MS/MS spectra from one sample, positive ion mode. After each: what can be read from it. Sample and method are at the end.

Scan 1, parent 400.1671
strong (>30%): 221.1064 [C15H13N2+ (C6H13NO3S lost)] 400.1683 [C21H26N3O3S+ (precursor)]
medium (5-30%): 178.0614 [C8H8N3O2+] 181.0870 [C10H13O3+] 222.1152 [C9H20NO3S+ (C12H6N2 lost)] 247.1199 [C14H17NO3+•] 269.0681 291.1672 297.2295 352.2009 [C21H26N3O2+ (OS lost)] 378.9673 397.9961
weak (<5%): 171.1292 223.1020 227.0294 228.0461 [C13H10NOS+ (*C1=Nc2ccccc2[S+]([O-])c2ccccc21)] 248.1216 248.8192 249.1209 269.1147 271.1517 [C18H23S+ (C3H3N3O3 lost)] 277.1439 282.9598 296.0919 298.0883 [C17H16NO2S+ (C4H10N2O lost)] 313.1580 347.2469 358.9517 361.0144 363.2168 375.0955 382.2360
Quetiapine Sulfoxide, [O-][S+]1c2ccccc2N=C(N2CCN(CCOCCO)CC2)c2ccccc21; C21H25N3O3S, [M+H]+. No standard was run. Class: Benzothiazepines. Confidence 1.00. RT 3.1 min.
Chance of each structure for C21H25N3O3S [M+H]+: Quetiapine Sulfoxide, [O-][S+]1c2ccccc2N=C(N2CCN(CCOCCO)CC2)c2ccccc21: 100% | other: 0%

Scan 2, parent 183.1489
strong (>30%): 156.1389 [C9H18NO+ (HCN lost)] 183.1490 [C10H19N2O+ (precursor)]
medium (5-30%): 157.1400
weak (<5%): 141.9590 158.1472 159.9703
C10H19N2O+; most likely C10H18N2O as [M+H]+. No structure assigned. Confidence 0.99. RT 3.4 min.

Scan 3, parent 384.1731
strong (>30%): 253.0782 [C15H13N2S+ (C6H13NO2 lost)] 384.1747 [C21H26N3O2S+ (precursor)]
medium (5-30%): 210.0356 [C13H8NS+ (C8H18N2O2 lost)] 221.1056 [C15H13N2+ (C6H13NO2S lost)] 254.0774 279.0985 [C16H13N3O2+•] 280.0999
weak (<5%): 149.0608 158.1188 173.1331 194.0555 194.0757 196.8198 222.1183 224.1036 231.1547 247.1254 [C14H19N2S+ (C7H7NO2 lost)] 248.1294 255.0609 255.0889 263.1442 281.0868 294.1662 315.1646 320.8452 334.0601 358.0929 358.2249 364.2537 382.2645
[M+H]+ of C21H25N3O2S. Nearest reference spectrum Quetiapine, O(CCO)CCN1CCN(C2=Nc3ccccc3Sc3ccccc32)CC1; the fit is partial, so an isomer is as likely. Belongs to Benzothiazepines. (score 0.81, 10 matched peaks). RT 3.5 min.

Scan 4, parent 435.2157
strong (>30%): 185.0987 213.1308 225.1248 253.1608 [C15H22FO2+ (C9H10O4 lost)] 263.1437 [C16H20FO2+ (C8H12O4 lost)] 293.1530 [C17H22FO3+ (C7H10O3 lost)] 321.1519 339.1576 397.2059 398.1990 415.2101 [C24H31O6+ (HF lost)]
medium (5-30%): 99.0435 [C5H7O2+] 151.0787 161.1072 197.1294 231.1159 233.1027 [C10H17O6+] 239.1459 242.1242 251.1394 253.1231 259.1091 259.1315 [C16H19O3+ (C8H13FO3 lost)] 269.1171 275.1335 276.1390 280.1435 [C19H20O2+•] 281.1555 282.1358 283.1642 291.1355 303.1395 311.1631 322.1566 357.1763 416.2199 [C24H32O6+•]
C24H32FO6+; most likely C24H31FO6 as [M+H]+. No structure assigned. Class: Steroids and steroid derivatives. Confidence 0.99. RT 4.3 min.
Chance of each structure for C24H31FO6 [M+H]+: Triamcinolone acetonide, CC1(C)OC2CC3C4CCC5=CC(=O)C=CC5(C)C4(F)C(O)CC3(C)C2(C(=O)CO)O1: 30% | CC1(C)OC2CC3C4CCC56C=CC(=O)C5C6(C)C4(F)C(O)CC3(C)C2(C(=O)CO)O1: 8% | CC1(C)OC2CC3C4CCC5=CCC(=O)C6OC(CC3(C)C2(C(=O)CO)O1)C4(F)C56C: 5% | other: 57%

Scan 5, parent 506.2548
strong (>30%): 105.0697 [C8H9+] 489.2254 [C30H33O6+ (NH3 lost)]
medium (5-30%): 106.0713 119.0503 129.0564 249.1155 [C17H15NO+•] 293.1007 [C15H17O6+] 369.1716 490.2278
weak (<5%): 95.0878 121.1038 130.0631 155.0833 155.1089 186.0978 201.1027 203.1035 208.1459 209.1278 225.1282 235.1091 250.1157 265.1077 289.2155 294.1108 296.1493 297.1436 301.2115 327.2091 354.1662 359.2952 370.1811 [C25H24NO2+ (C5H12O4 lost)] 383.1543 405.2688 444.3396 461.0349
The ion is C30H36NO6+. Confidence 0.93. RT 6.9 min.

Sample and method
Organism or sample type: Homo sapiens
MS platform: maXis
Preparation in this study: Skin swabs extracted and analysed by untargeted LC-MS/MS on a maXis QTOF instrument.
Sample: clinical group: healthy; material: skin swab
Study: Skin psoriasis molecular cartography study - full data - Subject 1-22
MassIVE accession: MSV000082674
